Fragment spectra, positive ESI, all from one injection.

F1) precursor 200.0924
1) 66.0340 [12] "C4H4N+ loss of C6H6N4"
2) 67.0289 [3]
3) 74.0964 [9]
4) 81.0449 [3]
5) 90.9767 [39]
6) 109.0397 [3]
7) 118.0400 [38] "C6H4N3+ loss of C4H6N2"
8) 120.0553 [3]
9) 132.0556 [12] "C7H6N3+ loss of C3H4N2"
10) 133.0632 [6]
11) 136.0505 [21]
12) 158.0581 [2]
13) 158.0708 [7] "C9H8N3+ loss of CH2N2"
14) 159.0665 [100] "C8H7N4+ loss of C2H3N"
15) 160.0744 [92] "C8H8N4+•"
16) 173.0820 [10] "C9H9N4+ loss of HCN"
17) 177.0766 [3]
18) 200.0927 [90] "C10H10N5+ precursor"
-> Ion formula C10H10N5+; adduct and structure open. Confidence 0.95. Observed at 556 s.

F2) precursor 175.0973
1) 81.0445 [3] "C4H5N2+ loss of C5H6N2"
2) 83.0603 [7] "C4H7N2+ loss of C5H4N2"
3) 93.0447 [13] "C5H5N2+ loss of C4H6N2"
4) 95.0602 [3] "C5H7N2+ loss of C4H4N2"
5) 97.0761 [2]
6) 107.0602 [8] "C6H7N2+ loss of C3H4N2"
7) 111.0552 [8]
8) 120.0555 [2]
9) 121.0638 [1]
10) 122.0712 [4] "C6H8N3+ loss of C3H3N"
11) 132.0557 [1]
12) 133.0510 [4] "C6H5N4+ loss of C3H6"
13) 133.0634 [11] "C7H7N3+•"
14) 134.0713 [50] "C7H8N3+ loss of C2H3N"
15) 135.0790 [42] "C7H9N3+•"
16) 148.0870 [14] "C8H10N3+ loss of HCN"
17) 173.0823 [4]
18) 175.0978 [100] "C9H11N4+ precursor"
-> Ion formula C9H11N4+; adduct and structure open. Confidence 0.97. Observed at 538 s.

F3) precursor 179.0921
1) 56.0134 [10] "C2H2NO+ loss of C6H9N3"
2) 95.0603 [12] "C5H7N2+ loss of C3H4N2O"
3) 96.0555 [3]
4) 97.0396 [14] "C4H5N2O+ loss of C4H6N2"
5) 110.0712 [3]
6) 120.0555 [4] "C6H6N3+ loss of C2H5NO"
7) 136.0869 [3]
8) 137.0821 [100] "C6H9N4+ loss of C2H2O"
9) 138.0658 [5] "C6H8N3O+ loss of C2H3N"
10) 152.0821 [3]
11) 161.0819 [3]
12) 179.0926 [38] "C8H11N4O+ precursor"
-> Ion formula probably C8H11N4O+. Confidence 0.80. Observed at 525 s.

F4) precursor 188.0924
1) 105.0445 [3] "C6H5N2+ loss of C3H5N3"
2) 106.0398 [11] "C5H4N3+ loss of C4H6N2"
3) 106.0519 [3]
4) 107.0601 [4] "C6H7N2+ loss of C3H3N3"
5) 120.0557 [18] "C6H6N3+ loss of C3H4N2"
6) 122.0711 [3] "C6H8N3+ loss of C3H2N2"
7) 123.9641 [10]
8) 134.0707 [3] "C7H8N3+ loss of C2H2N2"
9) 141.0658 [17]
10) 146.0590 [4]
11) 146.0708 [12] "C8H8N3+ loss of CH2N2"
12) 147.0665 [69] "C7H7N4+ loss of C2H3N"
13) 147.0780 [11]
14) 148.0738 [14] "C7H8N4+•"
15) 148.0855 [5]
16) 161.0821 [19] "C8H9N4+ loss of HCN"
17) 165.0767 [19]
18) 188.0925 [100] "C9H10N5+ precursor"
-> Ion formula C9H10N5+; adduct and structure open. Confidence 0.99. Observed at 526 s.

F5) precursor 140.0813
1) 56.0498 [5] "C3H6N+ loss of C3H4N2O"
2) 57.0450 [5] "C2H5N2+ loss of C4H5NO"
3) 58.0291 [19] "C2H4NO+ loss of C4H6N2"
4) 58.0654 [5] "C3H8N+ loss of C3H2N2O"
5) 71.0605 [4] "C3H7N2+ loss of C3H3NO"
6) 72.0445 [4] "C3H6NO+ loss of C3H4N2"
7) 81.0448 [4]
8) 82.0651 [7] "C5H8N+ loss of CH2N2O"
9) 95.0602 [5] "C5H7N2+ loss of CH3NO"
10) 97.0758 [9] "C5H9N2+ loss of HNCO"
11) 98.0476 [4]
12) 98.0712 [100] "C4H8N3+ loss of C2H2O"
13) 99.0553 [26] "C4H7N2O+ loss of C2H3N"
14) 99.0917 [7]
15) 122.0712 [66] "C6H8N3+ loss of H2O"
16) 123.0915 [7]
17) 140.0818 [69] "C6H10N3O+ precursor"
-> Ion formula C6H10N3O+; adduct and structure open. Confidence 0.99. Observed at 573 s.

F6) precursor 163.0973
1) 54.0342 [50] "C3H4N+ loss of C5H7N3"
2) 80.0367 [2]
3) 81.0447 [47] "C4H5N2+ loss of C4H6N2"
4) 82.0525 [14]
5) 95.0603 [4] "C5H7N2+ loss of C3H4N2"
6) 97.0760 [3]
7) 98.0712 [4] "C4H8N3+ loss of C4H3N"
8) 105.0332 [4]
9) 120.0556 [4] "C6H6N3+ loss of C2H5N"
10) 121.0639 [8]
11) 121.0762 [2]
12) 122.0712 [96] "C6H8N3+ loss of C2H3N"
13) 123.0790 [19] "C6H9N3+•"
14) 136.0869 [26] "C7H10N3+ loss of HCN"
15) 140.0818 [18]
16) 163.0977 [100] "C8H11N4+ precursor"
-> Ion formula C8H11N4+; adduct and structure open. Confidence 1.00. Observed at 527 s.

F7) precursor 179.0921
1) 56.0134 [19] "C2H2NO+ loss of C6H9N3"
2) 68.0496 [2]
3) 95.0603 [14] "C5H7N2+ loss of C3H4N2O"
4) 96.0556 [4] "C4H6N3+ loss of C4H5NO"
5) 97.0396 [20] "C4H5N2O+ loss of C4H6N2"
6) 110.0715 [4] "C5H8N3+ loss of C3H3NO"
7) 113.9637 [2]
8) 120.0555 [3]
9) 124.0867 [2]
10) 136.0870 [2]
11) 137.0820 [100] "C6H9N4+ loss of C2H2O"
12) 138.0659 [4]
13) 155.9746 [7]
14) 161.0821 [4]
15) 179.0926 [39] "C8H11N4O+ precursor"
-> Ion formula probably C8H11N4O+. Confidence 0.80. Observed at 563 s.

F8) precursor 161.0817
1) 68.0495 [4]
2) 79.0289 [6] "C4H3N2+ loss of C4H6N2"
3) 93.0446 [9] "C5H5N2+ loss of C3H4N2"
4) 107.0605 [2]
5) 119.0603 [3]
6) 120.0556 [97] "C6H6N3+ loss of C2H3N"
7) 121.0636 [31] "C6H7N3+•"
8) 133.0634 [5]
9) 134.0713 [10] "C7H8N3+ loss of HCN"
10) 138.0661 [21]
11) 161.0821 [100] "C8H9N4+ precursor"
-> Ion formula C8H9N4+; adduct and structure open. Confidence 1.00. Observed at 532 s.

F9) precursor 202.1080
1) 79.0292 [2]
2) 93.0449 [2]
3) 120.0557 [18] "C6H6N3+ loss of C4H6N2"
4) 121.0635 [4]
5) 134.0713 [3]
6) 138.0658 [4]
7) 160.0741 [6]
8) 161.0822 [100] "C8H9N4+ loss of C2H3N"
9) 162.0899 [3]
10) 175.0980 [3]
11) 179.0927 [12]
12) 202.1085 [28] "C10H12N5+ precursor"
-> Ion formula C10H12N5+; adduct and structure open. Confidence 0.99. Observed at 528 s.

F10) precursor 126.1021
1) 56.0497 [4] "C3H6N+ loss of C3H6N2"
2) 58.0654 [8] "C3H8N+ loss of C3H4N2"
3) 59.0606 [24] "C2H7N2+ loss of C4H5N"
4) 68.0496 [26] "C4H6N+ loss of C2H6N2"
5) 70.0651 [12] "C4H8N+ loss of C2H4N2"
6) 81.0448 [9] "C4H5N2+ loss of C2H7N"
7) 82.0651 [10] "C5H8N+ loss of CH4N2"
8) 83.0602 [79] "C4H7N2+ loss of C2H5N"
9) 84.0638 [8]
10) 84.0809 [8] "C5H10N+ loss of CH2N2"
11) 85.0396 [7]
12) 85.0759 [38] "C4H9N2+ loss of C2H3N"
13) 86.0838 [4]
14) 97.0761 [4] "C5H9N2+ loss of CH3N"
15) 99.0915 [3]
16) 109.0760 [28] "C6H9N2+ loss of NH3"
17) 124.0869 [43]
18) 126.1026 [100] "C6H12N3+ precursor"
-> Ion formula C6H12N3+; adduct and structure open. Confidence 1.00. Observed at 552 s.

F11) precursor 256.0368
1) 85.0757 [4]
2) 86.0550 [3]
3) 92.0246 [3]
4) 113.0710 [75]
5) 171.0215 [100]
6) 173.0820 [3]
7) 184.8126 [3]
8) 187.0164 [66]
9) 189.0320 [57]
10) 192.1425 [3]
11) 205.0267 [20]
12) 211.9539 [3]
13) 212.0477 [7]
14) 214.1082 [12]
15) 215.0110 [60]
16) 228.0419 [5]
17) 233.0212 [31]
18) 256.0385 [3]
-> Not annotated. Observed at 527 s.

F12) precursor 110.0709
1) 54.0342 [2] "C3H4N+ loss of C2H4N2"
2) 56.0498 [3] "C3H6N+ loss of C2H2N2"
3) 67.0292 [1] "C3H3N2+ loss of C2H5N"
4) 68.0496 [12] "C4H6N+ loss of CH2N2"
5) 69.0448 [30] "C3H5N2+ loss of C2H3N"
6) 70.0652 [4] "C4H8N+ loss of CN2"
7) 81.0447 [5] "C4H5N2+ loss of CH3N"
8) 82.0525 [1]
9) 82.0651 [3]
10) 83.0603 [7] "C4H7N2+ loss of HCN"
11) 87.0041 [1]
12) 93.0448 [4] "C5H5N2+ loss of NH3"
13) 94.0651 [1]
14) 95.0603 [3]
15) 108.0555 [1]
16) 110.0713 [100] "C5H8N3+ precursor"
-> Ion formula C5H8N3+; adduct and structure open. Confidence 1.00. Observed at 527 s.

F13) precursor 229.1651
1) 66.9070 [6]
2) 84.9903 [6]
3) 90.9765 [11]
4) 100.0273 [7]
5) 115.0867 [100] "C5H11N2O+ loss of C5H10N2O"
6) 147.0665 [31]
7) 187.0979 [13]
8) 188.0931 [43]
9) 201.0294 [7]
10) 217.8049 [8]
-> Ion formula C10H21N4O2+; adduct and structure open. Confidence 0.94. Observed at 537 s.

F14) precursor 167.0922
1) 56.0083 [5]
2) 124.0868 [8] "C6H10N3+ loss of HNCO"
3) 125.0821 [100] "C5H9N4+ loss of C2H2O"
4) 167.0931 [24] "C7H11N4O+ precursor"
-> Likely formula C7H10N4O ([M+H]+, ion C7H11N4O+). Confidence 0.95. Observed at 557 s.
Chance of each structure for C7H10N4O [M+H]+: CC(=O)Nc1ncc(C)c(N)n1 (in silico), p=0.12; CC(=O)Nc1nnc(C)c(C)n1 (in silico), p=0.08; other, p=0.80

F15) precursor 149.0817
1) 66.0340 [5] "C4H4N+ loss of C3H5N3"
2) 67.0292 [100] "C3H3N2+ loss of C4H6N2"
3) 81.0446 [3]
4) 107.0602 [14] "C6H7N2+ loss of CH2N2"
5) 107.9668 [2]
6) 108.0559 [12] "C5H6N3+ loss of C2H3N"
7) 108.0682 [17] "C6H8N2+•"
8) 109.0760 [4] "C6H9N2+ loss of CN2"
9) 122.0712 [9] "C6H8N3+ loss of HCN"
10) 140.0818 [2]
11) 149.0820 [43] "C7H9N4+ precursor"
-> Ion formula C7H9N4+; adduct and structure open. Confidence 1.00. Observed at 543 s.

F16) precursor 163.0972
1) 54.0342 [48] "C3H4N+ loss of C5H7N3"
2) 80.0370 [3]
3) 81.0447 [40] "C4H5N2+ loss of C4H6N2"
4) 82.0525 [10]
5) 95.0603 [5] "C5H7N2+ loss of C3H4N2"
6) 97.0760 [3] "C5H9N2+ loss of C3H2N2"
7) 98.0712 [4] "C4H8N3+ loss of C4H3N"
8) 105.0335 [3]
9) 120.0558 [5] "C6H6N3+ loss of C2H5N"
10) 121.0641 [7]
11) 121.0760 [2]
12) 122.0712 [82] "C6H8N3+ loss of C2H3N"
13) 123.0791 [13] "C6H9N3+•"
14) 136.0869 [29] "C7H10N3+ loss of HCN"
15) 140.0817 [16]
16) 163.0977 [100] "C8H11N4+ precursor"
-> Ion formula C8H11N4+; adduct and structure open. Confidence 1.00. Observed at 563 s.

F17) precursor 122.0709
1) 54.0341 [3]
2) 81.0447 [14] "C4H5N2+ loss of C2H3N"
3) 82.0524 [100]
4) 95.0603 [4]
5) 120.0555 [3]
6) 122.0712 [30] "C6H8N3+ precursor"
-> Ion formula C6H8N3+; adduct and structure open. Confidence 1.00. Observed at 541 s.

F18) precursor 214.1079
1) 65.0553 [6]
2) 115.0274 [5]
3) 132.0556 [35] "C7H6N3+ loss of C4H6N2"
4) 133.0635 [8]
5) 134.0709 [9] "C7H8N3+ loss of C4H4N2"
6) 146.0706 [11] "C8H8N3+ loss of C3H4N2"
7) 161.0823 [7] "C8H9N4+ loss of C3H3N"
8) 172.0618 [10] "C8H6N5+ loss of C3H6"
9) 172.7974 [5]
10) 173.0823 [94] "C9H9N4+ loss of C2H3N"
11) 174.0904 [24] "C9H10N4+•"
12) 187.0990 [19]
13) 197.1759 [5]
14) 214.1085 [100] "C11H12N5+ precursor"
-> Ion formula C11H12N5+; adduct and structure open. Confidence 1.00. Observed at 564 s.

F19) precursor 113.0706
1) 54.0341 [14] "C3H4N+ loss of C2H5NO"
2) 56.0498 [6] "C3H6N+ loss of C2H3NO"
3) 68.0495 [3]
4) 70.0526 [3]
5) 70.0652 [11] "C4H8N+ loss of HNCO"
6) 71.0604 [12] "C3H7N2+ loss of C2H2O"
7) 72.0444 [9] "C3H6NO+ loss of C2H3N"
8) 72.0808 [3]
9) 83.0603 [100] "C4H7N2+ loss of CH2O"
10) 85.0760 [11] "C4H9N2+ loss of CO"
11) 95.0604 [6] "C5H7N2+ loss of H2O"
12) 96.0808 [8]
13) 113.0709 [96] "C5H9N2O+ precursor"
-> Ion formula C5H9N2O+; adduct and structure open. Confidence 1.00. Observed at 543 s.

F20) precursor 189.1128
1) 66.0341 [5] "C4H4N+ loss of C6H9N3"
2) 106.9046 [21]
3) 107.0604 [46] "C6H7N2+ loss of C4H6N2"
4) 123.9645 [7]
5) 147.0661 [35] "C7H7N4+ loss of C3H6"
6) 147.9309 [9]
7) 148.0613 [5]
8) 148.0869 [88] "C8H10N3+ loss of C2H3N"
9) 149.0947 [6]
10) 156.9693 [6]
11) 189.1135 [100] "C10H13N4+ precursor"
-> Ion formula C10H13N4+; adduct and structure open. Confidence 0.91. Observed at 553 s.

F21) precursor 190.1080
1) 66.0342 [3]
2) 67.0293 [30] "C3H3N2+ loss of C6H9N3"
3) 74.9923 [3]
4) 80.0495 [15] "C5H6N+ loss of C4H6N4"
5) 81.0444 [4] "C4H5N2+ loss of C5H7N3"
6) 106.0711 [3]
7) 107.0604 [22] "C6H7N2+ loss of C3H5N3"
8) 107.9669 [4]
9) 108.0554 [13] "C5H6N3+ loss of C4H6N2"
10) 122.0710 [4]
11) 124.0868 [6] "C6H10N3+ loss of C3H2N2"
12) 136.0877 [3]
13) 147.0666 [6] "C7H7N4+ loss of C2H5N"
14) 148.0866 [50] "C8H10N3+ loss of CH2N2"
15) 149.0819 [100] "C7H9N4+ loss of C2H3N"
16) 163.0985 [4] "C8H11N4+ loss of HCN"
17) 173.0826 [5] "C9H9N4+ loss of NH3"
18) 190.1075 [43] "C9H12N5+ precursor"
-> Ion formula C9H12N5+; adduct and structure open. Confidence 1.00. Observed at 546 s.

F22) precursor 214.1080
1) 74.0863 [4]
2) 83.0605 [6] "C4H7N2+ loss of C7H5N3"
3) 132.0555 [30] "C7H6N3+ loss of C4H6N2"
4) 146.0711 [10] "C8H8N3+ loss of C3H4N2"
5) 161.0822 [7] "C8H9N4+ loss of C3H3N"
6) 170.9911 [5]
7) 172.0615 [8] "C8H6N5+ loss of C3H6"
8) 173.0822 [87] "C9H9N4+ loss of C2H3N"
9) 174.0889 [12] "C9H10N4+•"
10) 187.0983 [21] "C10H11N4+ loss of HCN"
11) 214.1084 [100] "C11H12N5+ precursor"
-> Ion formula C11H12N5+; adduct and structure open. Confidence 1.00. Observed at 543 s.

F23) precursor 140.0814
1) 56.0498 [6] "C3H6N+ loss of C3H4N2O"
2) 57.0451 [5] "C2H5N2+ loss of C4H5NO"
3) 58.0290 [17] "C2H4NO+ loss of C4H6N2"
4) 58.0654 [3]
5) 71.0603 [4] "C3H7N2+ loss of C3H3NO"
6) 72.0444 [3]
7) 81.0447 [4]
8) 82.0650 [4] "C5H8N+ loss of CH2N2O"
9) 83.0603 [3]
10) 95.0603 [4] "C5H7N2+ loss of CH3NO"
11) 97.0760 [7] "C5H9N2+ loss of HNCO"
12) 98.0712 [100] "C4H8N3+ loss of C2H2O"
13) 99.0552 [27] "C4H7N2O+ loss of C2H3N"
14) 99.0915 [6]
15) 116.9718 [4]
16) 122.0712 [62] "C6H8N3+ loss of H2O"
17) 123.0917 [5]
18) 140.0817 [73] "C6H10N3O+ precursor"
-> Ion formula C6H10N3O+; adduct and structure open. Confidence 0.99. Observed at 529 s.

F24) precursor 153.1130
1) 68.0496 [8] "C4H6N+ loss of C3H7N3"
2) 70.0652 [14] "C4H8N+ loss of C3H5N3"
3) 71.0604 [8] "C3H7N2+ loss of C4H6N2"
4) 83.0604 [11] "C4H7N2+ loss of C3H6N2"
5) 85.0759 [9] "C4H9N2+ loss of C3H4N2"
6) 95.0602 [16] "C5H7N2+ loss of C2H6N2"
7) 97.0761 [15] "C5H9N2+ loss of C2H4N2"
8) 109.0762 [12] "C6H9N2+ loss of CH4N2"
9) 110.0714 [36] "C5H8N3+ loss of C2H5N"
10) 111.0552 [8]
11) 111.0796 [24]
12) 111.0917 [26] "C6H11N2+ loss of CH2N2"
13) 112.0503 [9]
14) 112.0870 [61] "C5H10N3+ loss of C2H3N"
15) 115.0865 [8]
16) 122.0709 [12] "C6H8N3+ loss of CH5N"
17) 136.0869 [43] "C7H10N3+ loss of NH3"
18) 153.1133 [100] "C7H13N4+ precursor"
-> Ion formula C7H13N4+; adduct and structure open. Confidence 1.00. Observed at 555 s.

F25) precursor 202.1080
1) 79.0290 [3]
2) 93.0447 [5] "C5H5N2+ loss of C5H7N3"
3) 115.0867 [4]
4) 120.0556 [25] "C6H6N3+ loss of C4H6N2"
5) 121.0635 [5]
6) 134.0714 [5] "C7H8N3+ loss of C3H4N2"
7) 138.0665 [6]
8) 160.0742 [7]
9) 160.0871 [3]
10) 161.0821 [100] "C8H9N4+ loss of C2H3N"
11) 162.0897 [4]
12) 175.0978 [4] "C9H11N4+ loss of HCN"
13) 179.0924 [9]
14) 202.1084 [29] "C10H12N5+ precursor"
-> Ion formula C10H12N5+; adduct and structure open. Confidence 0.99. Observed at 551 s.

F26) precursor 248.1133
1) 120.0548 [6] "C6H6N3+ loss of C5H8N2O2"
2) 137.0822 [53] "C6H9N4+ loss of C5H5NO2"
3) 161.0821 [100] "C8H9N4+ loss of C3H5NO2"
4) 165.0770 [8] "C7H9N4O+ loss of C4H5NO"
5) 165.0992 [6]
6) 179.0925 [73] "C8H11N4O+ loss of C3H3NO"
7) 202.1071 [6]
8) 205.1204 [10]
-> Ion formula probably C11H14N5O2+. Confidence 0.61. Observed at 531 s.

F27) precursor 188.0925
1) 81.0446 [5] "C4H5N2+ loss of C5H5N3"
2) 106.0402 [14] "C5H4N3+ loss of C4H6N2"
3) 106.0525 [7]
4) 107.0604 [6] "C6H7N2+ loss of C3H3N3"
5) 120.0559 [8] "C6H6N3+ loss of C3H4N2"
6) 122.0710 [4] "C6H8N3+ loss of C3H2N2"
7) 123.9642 [21]
8) 141.0656 [7]
9) 146.0712 [19] "C8H8N3+ loss of CH2N2"
10) 146.9800 [6]
11) 147.0665 [82] "C7H7N4+ loss of C2H3N"
12) 147.0788 [19] "C8H9N3+•"
13) 147.9306 [5]
14) 148.0741 [18] "C7H8N4+•"
15) 148.0857 [6]
16) 161.0820 [14] "C8H9N4+ loss of HCN"
17) 165.0777 [22]
18) 188.0925 [100] "C9H10N5+ precursor"
-> Ion formula C9H10N5+; adduct and structure open. Confidence 0.99. Observed at 570 s.

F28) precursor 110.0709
1) 54.0342 [2] "C3H4N+ loss of C2H4N2"
2) 56.0497 [3] "C3H6N+ loss of C2H2N2"
3) 67.0292 [1] "C3H3N2+ loss of C2H5N"
4) 68.0495 [11] "C4H6N+ loss of CH2N2"
5) 69.0448 [29] "C3H5N2+ loss of C2H3N"
6) 70.0651 [4] "C4H8N+ loss of CN2"
7) 81.0447 [6] "C4H5N2+ loss of CH3N"
8) 82.0651 [3]
9) 83.0603 [6] "C4H7N2+ loss of HCN"
10) 93.0447 [3] "C5H5N2+ loss of NH3"
11) 95.0602 [2]
12) 110.0713 [100] "C5H8N3+ precursor"
-> Ion formula C5H8N3+; adduct and structure open. Confidence 1.00. Observed at 553 s.

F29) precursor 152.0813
1) 56.0499 [6] "C3H6N+ loss of C4H4N2O"
2) 68.0498 [8] "C4H6N+ loss of C3H4N2O"
3) 69.0449 [19] "C3H5N2+ loss of C4H5NO"
4) 70.0653 [6] "C4H8N+ loss of C3H2N2O"
5) 81.0446 [6] "C4H5N2+ loss of C3H5NO"
6) 83.0604 [25] "C4H7N2+ loss of C3H3NO"
7) 97.0092 [6]
8) 97.0758 [29] "C5H9N2+ loss of C2HNO"
9) 109.0761 [13] "C6H9N2+ loss of HNCO"
10) 110.0712 [79] "C5H8N3+ loss of C2H2O"
11) 111.0550 [24] "C5H7N2O+ loss of C2H3N"
12) 111.0791 [23]
13) 111.0916 [15]
14) 122.0717 [30] "C6H8N3+ loss of CH2O"
15) 124.0875 [8] "C6H10N3+ loss of CO"
16) 134.0716 [6] "C7H8N3+ loss of H2O"
17) 135.0914 [7]
18) 152.0819 [100] "C7H10N3O+ precursor"
-> Ion formula C7H10N3O+; adduct and structure open. Confidence 0.94. Observed at 564 s.

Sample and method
Organism: Elephas maximus
MS platform: Q Exactive
Study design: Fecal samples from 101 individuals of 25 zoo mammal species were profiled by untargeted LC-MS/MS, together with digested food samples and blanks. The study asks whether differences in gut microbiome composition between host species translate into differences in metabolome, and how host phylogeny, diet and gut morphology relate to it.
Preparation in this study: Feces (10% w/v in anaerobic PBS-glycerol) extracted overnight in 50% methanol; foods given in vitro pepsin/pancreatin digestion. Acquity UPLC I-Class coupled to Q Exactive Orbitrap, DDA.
Material: feces
Method: LC-MS/MS, Q Exactive, DDA
Extract: 50% methanol
Dataset: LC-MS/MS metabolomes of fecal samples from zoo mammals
Tags: Feces
